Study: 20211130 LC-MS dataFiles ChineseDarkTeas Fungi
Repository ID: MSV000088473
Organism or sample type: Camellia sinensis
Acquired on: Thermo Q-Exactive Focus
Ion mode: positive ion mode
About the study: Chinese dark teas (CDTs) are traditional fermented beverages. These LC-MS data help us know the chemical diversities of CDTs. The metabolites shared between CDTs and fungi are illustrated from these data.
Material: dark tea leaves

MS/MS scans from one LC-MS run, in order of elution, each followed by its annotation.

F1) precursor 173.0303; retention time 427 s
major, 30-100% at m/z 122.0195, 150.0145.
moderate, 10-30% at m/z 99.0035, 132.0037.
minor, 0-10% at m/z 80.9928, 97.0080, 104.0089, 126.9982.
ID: Unknown.

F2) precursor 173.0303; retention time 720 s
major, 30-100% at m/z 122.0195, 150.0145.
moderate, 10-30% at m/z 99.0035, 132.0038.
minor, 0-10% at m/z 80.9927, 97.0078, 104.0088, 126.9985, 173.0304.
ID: Unassigned.

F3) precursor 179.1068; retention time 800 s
major, 30-100% at m/z 55.0547 [C4H7+], 67.0546 [C5H7+], 79.0544 [C6H7+], 81.0701 [C6H9+], 91.0545 [C7H7+], 95.0493 [C6H7O+], 105.0701 [C8H9+], 179.1069 [C11H15O2+ precursor].
moderate, 10-30% at m/z 53.0391 [C4H5+], 55.0183 [C3H3O+], 81.0337 [C5H5O+], 83.0493 [C5H7O+], 93.0701 [C7H9+], 95.0857 [C7H11+], 107.0861 [C8H11+], 109.0653 [C7H9O+], 123.0807 [C8H11O+], 133.1015 [C10H13+].
minor, 0-10% at m/z 57.0339 [C3H5O+], 65.0389 [C5H5+], 68.9975, 69.0338 [C4H5O+], 69.0701 [C5H9+], 92.0577, 103.0543 [C8H7+], 105.0449, 109.1015 [C8H13+], 119.0493 [C8H7O+], 120.0527, 131.0855 [C10H11+], 151.1119 [C10H15O+].
ID: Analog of Perillaldehyde (C=C(C)C1CC=C(C=O)CC1); mass difference +27.9949, +CO. (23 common, 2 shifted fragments) Ion C11H15O2+, neutral C11H14O2.

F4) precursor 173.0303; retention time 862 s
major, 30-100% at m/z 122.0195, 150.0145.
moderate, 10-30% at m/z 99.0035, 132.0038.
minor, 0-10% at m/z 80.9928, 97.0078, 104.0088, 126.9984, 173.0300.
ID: No confident match or formula.

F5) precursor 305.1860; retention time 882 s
major, 30-100% at m/z 305.1862 [C17H25N2O3+ precursor].
moderate, 10-30% at m/z 175.0867 [C10H11N2O+], 176.0945 [C10H12N2O+•], 259.1816 [C16H23N2O+].
minor, 0-10% at m/z 90.1175, 106.9660, 146.9332, 162.0794 [C9H10N2O+•], 189.1024 [C11H13N2O+], 287.1764 [C17H23N2O2+].
ID: C17H25N2O3+; most likely C17H24N2O3 as [M+H]+. No structure assigned.

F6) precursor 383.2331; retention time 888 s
major, 30-100% at m/z 314.1629 [C18H22N2O3+•], 383.2336 [C23H31N2O3+ precursor].
moderate, 10-30% at m/z 182.0602 [C12H8NO+].
minor, 0-10% at m/z 196.0759 [C13H10NO+], 197.0838, 210.0911 [C14H12NO+].
ID: Ion formula probably C23H31N2O3+.

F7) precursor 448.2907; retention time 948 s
major, 30-100% at m/z 388.2692 [C20H38NO6+].
moderate, 10-30% at m/z 74.0239 [C2H4NO2+], 370.2593 [C20H36NO5+].
minor, 0-10% at m/z 58.0291, 60.0447 [C2H6NO+], 63.9740, 67.0546 [C5H7+], 69.0702, 81.0701 [C6H9+], 91.0546, 93.0700, 95.0492, 95.0858 [C7H11+], 104.0343 [C3H6NO3+], 105.0702, 205.2023, 279.2325 [C18H31O2+], 303.8974, 352.2490 [C20H34NO4+], 430.2821, 448.2920 [C22H42NO8+ precursor].
ID: Ion C22H42NO8+; neutral C22H41NO8, RDBE 3; structure open.

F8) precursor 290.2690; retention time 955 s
major, 30-100% at m/z 290.2692 [C16H36NO3+ precursor].
moderate, 10-30% at m/z 70.0654 [C4H8N+], 88.0759 [C4H10NO+].
minor, 0-10% at m/z 57.0703 [C4H9+], 58.0655 [C3H8N+], 71.0858 [C5H11+], 102.0915 [C5H12NO+], 228.2322 [C14H30NO+].
ID: The ion is C16H36NO3+.

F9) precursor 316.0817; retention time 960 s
major, 30-100% at m/z 105.0338 [C7H5O+], 155.0341 [C7H7O4+].
moderate, 10-30% at m/z 95.0493 [C6H7O+].
minor, 0-10% at m/z 53.0391 [C4H5+], 194.0446 [C9H8NO4+], 270.0770 [C15H12NO4+], 273.0763 [C15H13O5+], 298.0717 [C16H12NO5+], 316.0822 [C16H14NO6+ precursor].
ID: The ion is C16H14NO6+.

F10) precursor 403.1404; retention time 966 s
major, 30-100% at m/z 147.0555 [C8H7N2O+], 403.1406 [C22H19N4O4+ precursor].
moderate, 10-30% at m/z 171.0553 [C10H7N2O+].
minor, 0-10% at m/z 53.0789, 55.0182 [C3H3O+], 72.9873, 130.0290, 130.0654 [C9H8N+], 148.8916, 154.0784, 183.0923 [C12H11N2+], 198.9566, 199.0507 [C11H7N2O2+], 239.0830, 329.1184.
ID: C22H19N4O4+; most likely C22H18N4O4 as [M+H]+. No structure assigned.
Candidates for C22H18N4O4 [M+H]+, with the chance of each: chaetominine, CC1C(=O)N2c3ccccc3C3(O)CC(n4cnc5ccccc5c4=O)C(=O)N1C23 0.23; Tryptoquivaline F, CC1NC2N(C1=O)c1ccccc1C21CC(n2cnc3ccccc3c2=O)C(=O)O1 0.11; not listed 0.66

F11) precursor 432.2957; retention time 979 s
major, 30-100% at m/z 396.2746 [C22H38NO5+], 414.2855 [C22H40NO6+].
moderate, 10-30% at m/z 432.2962 [C22H42NO7+ precursor].
minor, 0-10% at m/z 55.0546 [C4H7+], 60.0448 [C2H6NO+], 67.0545 [C5H7+], 74.0238 [C2H4NO2+], 79.0548 [C6H7+], 80.0497 [C5H6N+], 81.0699, 91.0929, 104.0344 [C3H6NO3+], 105.0707, 294.1727, 308.2727, 336.2532 [C20H34NO3+], 353.6621.
ID: Ion formula probably C22H42NO7+.
Candidates for C22H41NO7 [M+H]+, with the chance of each: 4-acetyloxy-2-amino-3,5,14-trihydroxyicos-6-enoic acid, CCCCCCC(O)CCCCCCC=CC(O)C(OC(C)=O)C(O)C(N)C(=O)O 0.06; Sphingofungin C, CCCCCCC(O)CCCCCCC=CC(OC(C)=O)C(O)C(O)C(N)C(=O)O 0.04; not listed 0.90

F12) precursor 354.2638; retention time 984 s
major, 30-100% at m/z 74.0239 [C2H4NO2+], 354.2639 [C20H36NO4+ precursor].
moderate, 10-30% at m/z 67.0544 [C5H7+], 336.2534 [C20H34NO3+].
minor, 0-10% at m/z 55.0547 [C4H7+], 57.0785, 60.0448 [C2H6NO+], 81.0700 [C6H9+], 83.9698, 93.0706 [C7H9+], 95.0852 [C7H11+], 230.9893, 264.0161, 269.1519, 275.2788, 308.2583 [C19H34NO2+], 315.0074.
ID: The ion is C20H36NO4+.

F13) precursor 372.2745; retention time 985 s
major, 30-100% at m/z 354.2639 [C20H36NO4+], 372.2744 [C20H38NO5+ precursor].
moderate, 10-30% at m/z 74.0238 [C2H4NO2+].
minor, 0-10% at m/z 55.0548, 58.0292, 60.0448 [C2H6NO+], 67.0545 [C5H7+], 79.0543 [C6H7+], 83.0855, 95.0855, 104.0345 [C3H6NO3+], 292.2651, 308.2589, 336.2530 [C20H34NO3+].
ID: The ion is C20H38NO5+.

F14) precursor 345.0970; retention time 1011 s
major, 30-100% at m/z 301.1076 [C17H17O5+], 313.0715 [C17H13O6+].
moderate, 10-30% at m/z 242.0572, 243.0656, 257.0816 [C15H13O4+], 271.0595, 345.0980 [C18H17O7+ precursor].
minor, 0-10% at m/z 197.0598, 269.0449, 270.0522, 286.0841.
ID: [M+H]+ of C18H16O7. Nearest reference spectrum Trypacidin, COC(=O)C1=CC(=O)C=C(OC)C12Oc1cc(C)cc(OC)c1C2=O; the fit is partial, so an isomer is as likely.

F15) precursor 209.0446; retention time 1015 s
major, 30-100% at m/z 209.0448 [C10H9O5+ precursor].
moderate, 10-30% at m/z 136.0157 [C7H4O3+•], 166.0263 [C8H6O4+•].
minor, 0-10% at m/z 55.0003, 68.9973 [C3HO2+], 70.9376, 108.0204, 111.0432, 121.0282 [C7H5O2+], 121.8620, 123.0075, 125.0604 [C7H9O2+], 135.0080, 138.0312 [C7H6O3+•], 149.0239 [C8H5O3+], 150.0311 [C8H6O3+•], 151.0393 [C8H7O3+], 155.1889, 163.2068, 179.0349 [C9H7O4+], 181.0493 [C9H9O4+], 190.9995.
ID: The ion is C10H9O5+.

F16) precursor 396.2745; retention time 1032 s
major, 30-100% at m/z 67.0545 [C5H7+], 81.0700 [C6H9+], 93.0700 [C7H9+], 257.2267 [C19H29+], 261.2202, 292.2639 [C19H34NO+], 301.2161 [C20H29O2+], 318.2433 [C20H32NO2+], 334.2730, 336.2534 [C20H34NO3+], 378.2640 [C22H36NO4+].
moderate, 10-30% at m/z 55.0547 [C4H7+], 58.0292 [C2H4NO+], 60.0446 [C2H6NO+], 69.0700 [C5H9+], 71.9101, 74.0237 [C2H4NO2+], 79.0544 [C6H7+], 82.0654 [C5H8N+], 83.0857 [C6H11+], 91.0544 [C7H7+], 95.0857 [C7H11+], 97.1012 [C7H13+], 100.0398 [C4H6NO2+], 124.0393 [C6H6NO2+], 164.0124, 219.2112 [C16H27+], 300.2325 [C20H30NO+], 316.2660, 317.0837, 351.1744, 360.2526, 396.2711 [C22H38NO5+ precursor].
ID: The ion is C22H38NO5+.

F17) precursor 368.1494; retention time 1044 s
major, 30-100% at m/z 105.0337 [C7H5O+], 207.1016 [C12H15O3+].
moderate, 10-30% at m/z 82.0415, 95.0492 [C6H7O+], 105.0443, 139.0394 [C7H7O3+], 368.1495 [C21H22NO5+ precursor].
minor, 0-10% at m/z 53.0391 [C4H5+], 55.0547 [C4H7+], 69.0703 [C5H9+], 77.0388, 110.0363, 111.0440 [C6H7O2+], 138.0312, 257.0807 [C15H13O4+], 325.1428, 333.1847.
ID: Ion formula probably C21H22NO5+.

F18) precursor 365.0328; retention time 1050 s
major, 30-100% at m/z 270.0526 [C15H10O5+•], 285.0761 [C16H13O5+], 365.0327 [C16H13O8S+ precursor].
moderate, 10-30% at m/z 242.0573 [C14H10O4+•].
minor, 0-10% at m/z 225.0550.
ID: C16H13O8S+; most likely C16H12O8S as [M+H]+. No structure assigned.
Candidates for C16H12O8S [M+H]+, with the chance of each: COc1ccc(-c2coc3cc(O)ccc3c2=O)cc1OS(=O)(=O)O (in silico) 0.06; COc1cc(-c2coc3cc(O)ccc3c2=O)ccc1OS(=O)(=O)O (in silico) 0.04; COc1ccc(-c2coc3cc(OS(=O)(=O)O)ccc3c2=O)cc1O (in silico) 0.03; not listed 0.87
